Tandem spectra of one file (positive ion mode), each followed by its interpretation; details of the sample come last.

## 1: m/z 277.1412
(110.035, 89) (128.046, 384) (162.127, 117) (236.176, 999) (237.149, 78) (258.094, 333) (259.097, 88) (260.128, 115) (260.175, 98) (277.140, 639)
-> Not annotated. Elutes at 554 s.

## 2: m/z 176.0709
(87.045, 49) [C4H7O2+ (C6H3N lost)] (125.003, 95) (130.065, 999) [C9H8N+ (CH2O2 lost)] (148.019, 39) (148.075, 46) [C9H10NO+ (CO lost)] (158.003, 62) (176.070, 256) [C10H10NO2+ (precursor)]
-> Ion C10H10NO2+, likely [M+H]+ of C10H9NO2; structure open. Likely class: Indoles and derivatives. (p = 0.93). Elutes at 559 s.

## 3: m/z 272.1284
(226.122, 999) [C15H16NO+ (CH2O2 lost)] (227.126, 91) (254.117, 595) [C16H16NO2+ (H2O lost)] (255.121, 65) (272.128, 631) [C16H18NO3+ (precursor)]
-> Ion C16H18NO3+, likely [M+H]+ of C16H17NO3; structure open. (p = 0.97). Elutes at 562 s.

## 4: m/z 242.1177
(69.071, 94) [C5H9+] (146.060, 53) [C9H8NO+ (C6H8O lost)] (158.060, 81) [C10H8NO+ (C5H8O lost)] (172.112, 48) [C12H14N+ (C3H2O2 lost)] (185.083, 18) (198.129, 28) [C14H16N+ (CO2 lost)] (200.107, 285) [C13H14NO+ (C2H2O lost)] (201.109, 19) (214.123, 134) [C14H16NO+ (CO lost)] (242.117, 999) [C15H16NO2+ (precursor)]
-> Composition C15H16NO2+; not identified further. (p = 0.99). Elutes at 562 s.

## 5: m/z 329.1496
(148.076, 999) [C9H10NO+] (194.081, 60) [C10H12NO3+] (241.133, 180) [C15H17N2O+ (C3H4O3 lost)] (269.128, 507) [C16H17N2O2+ (C2H4O2 lost)] (270.131, 66) (270.243, 141) (283.144, 126) [C17H19N2O2+ (CH2O2 lost)] (293.128, 63) [C18H17N2O2+ (2 H2O lost)] (311.139, 202) [C18H19N2O3+ (H2O lost)] (329.151, 118) [C18H21N2O4+ (precursor)]
-> Ion C18H21N2O4+, likely [M+H]+ of C18H20N2O4; structure open. (p = 0.92). Elutes at 563 s.

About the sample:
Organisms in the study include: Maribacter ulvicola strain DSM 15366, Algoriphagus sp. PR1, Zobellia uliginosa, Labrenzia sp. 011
Sample: extract: SPE with methanol steps (20, 50, 100%); medium: marine broth
Study: SPE extracts of four marine bacteria cultured in marine broth
